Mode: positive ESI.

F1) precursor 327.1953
VERY STRONG (>50%) | 89.060,327.196 [C21H27O3+ (precursor)]
STRONG (15-50%) | 81.070 [C6H9+],95.086 [C7H11+],105.070 [C8H9+],133.086,135.080 [C9H11O+ (C12H16O2 lost)],147.081 [C10H11O+ (C11H16O2 lost)],281.190 [C20H25O+ (CH2O2 lost)],309.185 [C21H25O2+ (H2O lost)]
What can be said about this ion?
The ion is C21H27O3+. RT 235 s.

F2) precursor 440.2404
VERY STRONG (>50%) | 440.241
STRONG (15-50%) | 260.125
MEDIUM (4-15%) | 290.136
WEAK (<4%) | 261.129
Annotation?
No annotation. RT 236 s.

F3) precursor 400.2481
VERY STRONG (>50%) | 135.080 [C9H11O+],163.112 [C11H15O+]
STRONG (15-50%) | 121.065 [C8H9O+],145.101 [C11H13+],149.096 [C10H13O+],178.123 [C11H16NO+],336.232 [C23H30NO+ (CH2O2 + H2O lost)],354.243 [C23H32NO2+ (CH2O2 lost)]
MEDIUM (4-15%) | 133.101 [C10H13+],400.250 [C24H34NO4+ (precursor)]
Annotation?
The ion is C24H34NO4+. Likely class: Prenol lipids. RT 236 s.

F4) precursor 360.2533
VERY STRONG (>50%) | 110.060 [C6H8NO+],135.080 [C9H11O+],164.107 [C10H14NO+ (C12H20O2 lost)],342.243 [C22H32NO2+ (H2O lost)]
STRONG (15-50%) | 81.034 [C5H5O+],81.070 [C6H9+],93.070 [C7H9+],95.086 [C7H11+],107.086 [C8H11+],360.258
Best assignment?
Ion C22H34NO3+, likely [M+H]+ of C22H33NO3; structure open. Likely class: Prenol lipids. RT 238 s.

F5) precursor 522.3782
VERY STRONG (>50%) | 104.071 [C4H10NO2+],132.066 [C5H10NO3+],522.379 [C30H52NO6+ (precursor)]
STRONG (15-50%) | 444.348 [C28H46NO3+ (C2H6O3 lost)],504.368 [C30H50NO5+ (H2O lost)]
MEDIUM (4-15%) | 56.050 [C3H6N+],86.060 [C4H8NO+],95.085 [C7H11+],443.336 [C25H47O6+ (C5H5N lost)],462.357 [C28H48NO4+ (C2H4O2 lost)]
Identity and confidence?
Ion C30H52NO6+, likely [M+H]+ of C30H51NO6; structure open. RT 239 s.

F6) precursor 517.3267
VERY STRONG (>50%) | 150.091 [C9H12NO+],382.275 [C25H36NO2+ (C4H9NO4 lost)],400.285 [C25H38NO3+ (C4H7NO3 lost)],500.283
STRONG (15-50%) | 81.070 [C6H9+],95.086 [C7H11+],96.044 [C5H6NO+],109.101 [C8H13+],135.080 [C9H11O+],340.228 [C22H30NO2+ (C7H15NO4 lost)]
Identity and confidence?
The ion is C29H45N2O6+. RT 239 s.

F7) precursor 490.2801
VERY STRONG (>50%) | 135.080 [C9H11O+],310.164 [C16H24NO5+ (C11H16O2 lost)]
STRONG (15-50%) | 95.086 [C7H11+],149.096 [C10H13O+],163.112 [C11H15O+],204.138 [C13H18NO+],232.133 [C14H18NO2+],264.159 [C15H22NO3+],278.138 [C15H20NO4+]
MEDIUM (4-15%) | 121.101 [C9H13+]
What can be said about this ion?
The ion is C27H40NO7+. RT 240 s.
Structure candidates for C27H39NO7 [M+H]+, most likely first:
Isomigrastatin, COC1C=CCCC=CC(=O)OC(C(C)=CC(C)C(=O)CCCC2CC(=O)N=C(O)C2)C(C)C1O 0.10
not listed 0.90

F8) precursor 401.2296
VERY STRONG (>50%) | 401.230 [C22H34NaO5+ (precursor)]
STRONG (15-50%) | 251.125 [C12H20NaO4+ (C10H14O lost)]
MEDIUM (4-15%) | 219.100 [C11H16NaO3+ (C11H18O2 lost)],221.115 [C11H18NaO3+ (C11H16O2 lost)],369.204 [C21H30NaO4+ (CH4O lost)]
WEAK (<4%) | 73.029 [C3H5O2+],133.061,203.105 [C11H16NaO2+ (C11H18O3 lost)],252.128,383.221 [C22H32NaO4+ (H2O lost)]
What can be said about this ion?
Ion C22H34NaO5+, likely [M+Na]+ of C22H34O5; structure open. RT 241 s.

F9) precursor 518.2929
VERY STRONG (>50%) | 163.148 [C12H19+],177.164 [C13H21+],500.283 [C29H42NO4S+ (H2O lost)],518.293 [C29H44NO5S+ (precursor)]
STRONG (15-50%) | 95.085 [C7H11+],109.101 [C8H13+],205.195 [C15H25+],206.048 [C7H12NO4S+],218.048 [C8H12NO4S+],338.141 [C17H24NO4S+ (C12H20O lost)]
Annotation?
Level 4: C29H44NO5S+. RT 241 s.

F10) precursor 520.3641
VERY STRONG (>50%) | 442.332 [C28H44NO3+ (C2H6O3 lost)],502.353 [C30H48NO5+ (H2O lost)]
STRONG (15-50%) | 95.086 [C7H11+],104.071 [C4H10NO2+],109.101 [C8H13+],177.164 [C13H21+],520.363 [C30H50NO6+ (precursor)]
MEDIUM (4-15%) | 163.148 [C12H19+],224.128 [C12H18NO3+],443.335
Annotation?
Tentative composition C30H50NO6+. RT 241 s.

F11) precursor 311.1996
VERY STRONG (>50%) | 311.200 [C21H27O2+ (precursor)]
STRONG (15-50%) | 73.029 [C3H5O2+],89.060,133.086,135.080 [C9H11O+ (C12H16O lost)],161.096 [C11H13O+ (C10H14O lost)]
MEDIUM (4-15%) | 81.070 [C6H9+],95.086 [C7H11+],147.081 [C10H11O+ (C11H16O lost)],293.187
What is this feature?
The ion is C21H27O2+. RT 242 s.

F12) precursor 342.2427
VERY STRONG (>50%) | 135.080 [C9H11O+]
STRONG (15-50%) | 96.044 [C5H6NO+],110.060 [C6H8NO+],138.091 [C8H12NO+],145.101 [C11H13+ (C11H19NO2 lost)],149.096 [C10H13O+ (C12H19NO lost)],163.112 [C11H15O+ (C11H17NO lost)],166.123 [C10H16NO+ (C12H16O lost)],324.232 [C22H30NO+ (H2O lost)],342.243 [C22H32NO2+ (precursor)]
Annotation?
The ion is C22H32NO2+. RT 242 s.

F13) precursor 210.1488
VERY STRONG (>50%) | 87.044 [C4H7O2+ (C8H13N lost)],168.077,210.149 [C12H20NO2+ (precursor)]
STRONG (15-50%) | 95.086 [C7H11+ (C5H9NO2 lost)],150.066,166.123 [C10H16NO+ (C2H4O lost)],175.097
MEDIUM (4-15%) | 81.070 [C6H9+ (C6H11NO2 lost)],182.154 [C11H20NO+ (CO lost)],192.138 [C12H18NO+ (H2O lost)]
Which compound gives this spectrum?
The ion is C12H20NO2+. RT 243 s.

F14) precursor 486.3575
VERY STRONG (>50%) | 486.358 [C30H48NO4+ (precursor)]
STRONG (15-50%) | 174.091 [C11H12NO+],394.311 [C27H40NO+ (C3H8O3 lost)]
MEDIUM (4-15%) | 94.065 [C6H8N+],95.086 [C7H11+],109.101 [C8H13+],121.101 [C9H13+],124.076 [C7H10NO+],301.252 [C21H33O+ (C9H15NO3 lost)],426.337 [C28H44NO2+ (C2H4O2 lost)]
Identity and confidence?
The ion is C30H48NO4+. RT 243 s.

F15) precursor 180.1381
VERY STRONG (>50%) | 110.060 [C6H8NO+ (C5H10 lost)],180.138 [C11H18NO+ (precursor)]
STRONG (15-50%) | 56.965,73.029,81.034 [C5H5O+ (C6H13N lost)],83.086 [C6H11+ (C5H7NO lost)]
MEDIUM (4-15%) | 55.055 [C4H7+ (C7H11NO lost)],81.070 [C6H9+ (C5H9NO lost)],96.044 [C5H6NO+ (C6H12 lost)],111.968
What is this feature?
The ion is C11H18NO+. RT 244 s.

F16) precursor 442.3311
VERY STRONG (>50%) | 442.332 [C28H44NO3+ (precursor)]
MEDIUM (4-15%) | 73.029 [C3H5O2+],89.060,135.081 [C9H11O+],382.312 [C26H40NO+ (C2H4O2 lost)]
WEAK (<4%) | 81.070 [C6H9+],95.086 [C7H11+],133.101 [C10H13+],134.097 [C9H12N+],364.299 [C26H38N+ (C2H6O3 lost)]
Identity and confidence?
The ion is C28H44NO3+. RT 244 s.

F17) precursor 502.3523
VERY STRONG (>50%) | 502.353 [C30H48NO5+ (precursor)]
STRONG (15-50%) | 424.321 [C28H42NO2+ (C2H6O3 lost)]
MEDIUM (4-15%) | 95.085 [C7H11+],109.101 [C8H13+],222.149 [C13H20NO2+],354.243 [C23H32NO2+ (C7H16O3 lost)],392.295 [C27H38NO+ (C3H10O4 lost)],425.324,442.331 [C28H44NO3+ (C2H4O2 lost)]
WEAK (<4%) | 81.070 [C6H9+]
What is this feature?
The ion is C30H48NO5+. RT 245 s.

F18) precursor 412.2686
VERY STRONG (>50%) | 135.080 [C9H11O+],165.091 [C10H13O2+]
STRONG (15-50%) | 95.086 [C7H11+],109.101 [C8H13+],113.000,119.086 [C9H11+],137.096 [C9H13O+],163.112 [C11H15O+],183.102 [C10H15O3+],197.117 [C11H17O3+]
Best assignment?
Ion C22H38NO6+, likely [M+NH4]+ of C22H34O6; structure open. RT 245 s.

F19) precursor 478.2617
VERY STRONG (>50%) | 104.071 [C4H10NO2+],135.080 [C9H11O+],366.243 [C24H32NO2+ (C2H8O3S lost)],412.249 [C25H34NO4+ (CH6OS lost)]
STRONG (15-50%) | 93.070 [C7H9+],107.086 [C8H11+],109.101 [C8H13+],133.101 [C10H13+],175.112 [C12H15O+],180.066 [C9H10NO3+]
Annotation?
Ion C26H40NO5S+, likely [M+H]+ of C26H39NO5S; structure open. RT 247 s.

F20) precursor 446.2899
VERY STRONG (>50%) | 135.080 [C9H11O+],382.274 [C25H36NO2+ (CH2O2 + H2O lost)]
STRONG (15-50%) | 150.091 [C9H12NO+],204.138 [C13H18NO+],220.170 [C14H22NO+],250.180 [C15H24NO2+ (C11H16O3 lost)],428.279 [C26H38NO4+ (H2O lost)]
MEDIUM (4-15%) | 196.097 [C10H14NO3+],354.279 [C24H36NO+ (C2H4O4 lost)],383.278
What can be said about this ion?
The ion is C26H40NO5+. RT 247 s.

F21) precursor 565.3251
VERY STRONG (>50%) | 565.327 [C31H46N2NaO6+ (precursor)]
STRONG (15-50%) | 138.053 [C5H9NNaO2+],288.157 [C15H23NNaO3+],385.210 [C20H30N2NaO4+ (C11H16O2 lost)],430.275 [C29H36NO2+ (C2H10NNaO4 lost)],468.272 [C26H39NNaO5+ (C5H7NO lost)]
MEDIUM (4-15%) | 135.080 [C9H11O+],196.134 [C11H18NO2+],298.179 [C19H24NO2+],354.244 [C23H32NO2+]
Annotation?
The ion is C31H46N2NaO6+. Another ion of the same compound would help confirm this. RT 248 s.

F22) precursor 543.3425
VERY STRONG (>50%) | 135.080 [C9H11O+],163.112 [C11H15O+],220.170 [C14H22NO+],382.274 [C25H36NO2+ (C6H11NO4 lost)]
STRONG (15-50%) | 149.096 [C10H13O+],150.091 [C9H12NO+],235.169 [C15H23O2+],248.164 [C15H22NO2+],364.264 [C25H34NO+ (C6H13NO5 lost)],428.279 [C26H38NO4+ (C5H9NO2 lost)]
What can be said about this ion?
The ion is C31H47N2O6+. RT 248 s.

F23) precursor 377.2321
VERY STRONG (>50%) | 135.080 [C9H11O+]
STRONG (15-50%) | 121.065 [C8H9O+],145.101 [C11H13+],163.112 [C11H15O+],377.232 [C22H33O5+ (precursor)]
MEDIUM (4-15%) | 81.070 [C6H9+],93.070 [C7H9+],95.086 [C7H11+],133.101 [C10H13+],149.096 [C10H13O+]
Identity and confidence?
The ion is C22H33O5+. RT 249 s.

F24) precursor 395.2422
VERY STRONG (>50%) | 135.080 [C9H11O+]
STRONG (15-50%) | 69.070 [C5H9+],107.085 [C8H11+],121.101 [C9H13+],136.084,145.101 [C11H13+],149.096 [C10H13O+]
MEDIUM (4-15%) | 81.070 [C6H9+],93.070 [C7H9+],133.101 [C10H13+]
What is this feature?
Ion C22H35O6+, likely [M+H]+ of C22H34O6; structure open. RT 249 s.

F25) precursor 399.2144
VERY STRONG (>50%) | 399.214 [C22H32NaO5+ (precursor)]
STRONG (15-50%) | 249.110 [C12H18NaO4+ (C10H14O lost)]
MEDIUM (4-15%) | 73.029 [C3H5O2+],89.060,133.086,367.189 [C21H28NaO4+ (CH4O lost)]
WEAK (<4%) | 81.070 [C6H9+],95.085 [C7H11+],121.101 [C9H13+],250.113
Annotation?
Ion C22H32NaO5+, likely [M+Na]+ of C22H32O5; structure open. RT 249 s.

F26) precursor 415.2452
VERY STRONG (>50%) | 415.246 [C23H36NaO5+ (precursor)]
STRONG (15-50%) | 265.141 [C13H22NaO4+ (C10H14O lost)]
MEDIUM (4-15%) | 89.060
WEAK (<4%) | 95.085 [C7H11+],109.101,119.086 [C9H11+],133.086,266.144,355.224 [C21H32NaO3+ (C2H4O2 lost)],397.311
What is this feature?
Ion C23H36NaO5+, likely [M+Na]+ of C23H36O5; structure open. RT 249 s.

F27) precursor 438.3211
VERY STRONG (>50%) | 135.080 [C9H11O+]
STRONG (15-50%) | 81.070 [C6H9+],93.070 [C7H9+],95.085 [C7H11+],105.070 [C8H9+],121.101 [C9H13+],147.117 [C11H15+],165.127 [C11H17O+]
MEDIUM (4-15%) | 107.086 [C8H11+],109.101 [C8H13+]
Annotation?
The ion is C25H44NO5+. RT 250 s.

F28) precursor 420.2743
VERY STRONG (>50%) | 135.080 [C9H11O+]
STRONG (15-50%) | 121.065 [C8H9O+],161.096 [C11H13O+]
MEDIUM (4-15%) | 81.070 [C6H9+],95.085 [C7H11+],105.070 [C8H9+],147.081 [C10H11O+],149.096 [C10H13O+],151.076 [C9H11O2+],357.206 [C22H29O4+ (C2H9NO lost)]
Annotation?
Tentative composition C24H38NO5+. RT 251 s.

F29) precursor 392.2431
VERY STRONG (>50%) | 135.080 [C9H11O+],149.023 [C8H5O3+]
STRONG (15-50%) | 121.065 [C8H9O+],161.096 [C11H13O+]
MEDIUM (4-15%) | 57.070 [C4H9+],93.070 [C7H9+],95.086 [C7H11+],105.070 [C8H9+],107.085 [C8H11+],155.010
What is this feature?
Ion C22H34NO5+, likely [M+NH4]+ of C22H30O5; structure open. RT 251 s.

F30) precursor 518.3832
VERY STRONG (>50%) | 146.081 [C6H12NO3+],518.383 [C31H52NO5+ (precursor)]
STRONG (15-50%) | 95.086 [C7H11+],177.164 [C13H21+],214.107 [C10H16NO4+],500.373 [C31H50NO4+ (H2O lost)]
MEDIUM (4-15%) | 109.101 [C8H13+],119.085 [C9H11+],121.101 [C9H13+],218.048
Annotation?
The ion is C31H52NO5+. RT 252 s.

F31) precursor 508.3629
VERY STRONG (>50%) | 413.305 [C27H41O3+ (C2H9NO3 lost)],431.316 [C27H43O4+ (C2H7NO2 lost)]
STRONG (15-50%) | 95.085 [C7H11+],109.101 [C8H13+],123.117 [C9H15+],137.132 [C10H17+],151.148 [C11H19+],177.164 [C13H21+],191.179 [C14H23+],395.294 [C27H39O2+ (C2H11NO4 lost)]
Annotation?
Ion C29H50NO6+, likely [M+NH4]+ of C29H46O6; structure open. RT 254 s.

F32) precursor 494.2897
VERY STRONG (>50%) | 131.049 [C9H7O+],150.091 [C9H12NO+],430.274 [C29H36NO2+ (CH2O2 + H2O lost)]
STRONG (15-50%) | 91.054 [C7H7+],105.070 [C8H9+],135.080 [C9H11O+],198.091 [C13H12NO+],252.138 [C17H18NO+],268.169 [C18H22NO+],476.280 [C30H38NO4+ (H2O lost)]
Annotation?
The ion is C30H40NO5+. RT 257 s.

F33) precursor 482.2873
VERY STRONG (>50%) | 482.288 [C27H41NNaO5+ (precursor)]
MEDIUM (4-15%) | 302.172 [C16H25NNaO3+ (C11H16O2 lost)],332.183 [C17H27NNaO4+ (C10H14O lost)]
WEAK (<4%) | 99.044 [C5H7O2+],295.237,303.175,309.297,333.186,368.222 [C23H30NO3+ (C4H11NaO2 lost)],464.277 [C27H39NNaO4+ (H2O lost)]
What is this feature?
The ion is C27H41NNaO5+. Another ion of the same compound would help confirm this. RT 258 s.

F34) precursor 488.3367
VERY STRONG (>50%) | 410.306 [C27H40NO2+ (C2H6O3 lost)],428.316 [C27H42NO3+ (C2H4O2 lost)]
STRONG (15-50%) | 95.086 [C7H11+],109.101 [C8H13+],123.117 [C9H15+],205.195 [C15H25+],219.211 [C16H27+],250.144 [C14H20NO3+],392.295 [C27H38NO+ (C2H8O4 lost)],393.278 [C27H37O2+ (C2H9NO3 lost)]
Identity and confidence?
The ion is C29H46NO5+. RT 259 s.

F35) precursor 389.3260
VERY STRONG (>50%) | 81.070 [C6H9+],95.086 [C7H11+],109.101 [C8H13+],335.295 [C22H39O2+ (3 H2O lost)]
STRONG (15-50%) | 67.055 [C5H7+],83.086 [C6H11+],89.060,97.101 [C7H13+],123.117 [C9H15+],133.086
Best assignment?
Ion C22H45O5+, likely [M+H]+ of C22H44O5; structure open. RT 260 s.

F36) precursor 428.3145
VERY STRONG (>50%) | 69.070 [C5H9+],81.070 [C6H9+],95.086 [C7H11+],107.086 [C8H11+],109.101 [C8H13+],119.086 [C9H11+],133.101 [C10H13+],135.080 [C9H11O+],410.308
STRONG (15-50%) | 123.117 [C9H15+]
Which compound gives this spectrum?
Tentative composition C27H42NO3+. May be an in-source fragment of F34. RT 261 s.

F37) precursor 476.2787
VERY STRONG (>50%) | 135.080 [C9H11O+],163.112 [C11H15O+]
STRONG (15-50%) | 89.060,105.070 [C8H9+],121.065 [C8H9O+],133.101 [C10H13+],145.101 [C11H13+],149.096 [C10H13O+],412.264 [C29H34NO+ (CH2O2 + H2O lost)],430.275 [C29H36NO2+ (CH2O2 lost)]
Which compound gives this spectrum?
Formula only (level 4): C30H37NO4, [M+H]+. RT 262 s.

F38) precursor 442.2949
VERY STRONG (>50%) | 135.080 [C9H11O+],396.290 [C26H38NO2+ (CH2O2 lost)]
STRONG (15-50%) | 145.101 [C11H13+],163.112 [C11H15O+],378.279 [C26H36NO+ (CH2O2 + H2O lost)],442.294 [C27H40NO4+ (precursor)]
MEDIUM (4-15%) | 149.096 [C10H13O+],164.107 [C10H14NO+],220.170 [C14H22NO+],328.227 [C21H30NO2+ (C6H10O2 lost)]
What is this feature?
The ion is C27H40NO4+. RT 263 s.

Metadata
Source given for the study: environmental samples
Instrument: Q Exactive
Preparation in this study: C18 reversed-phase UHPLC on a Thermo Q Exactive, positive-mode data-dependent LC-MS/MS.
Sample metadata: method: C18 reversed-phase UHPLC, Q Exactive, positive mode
Project: EMP 500 Metabolomics
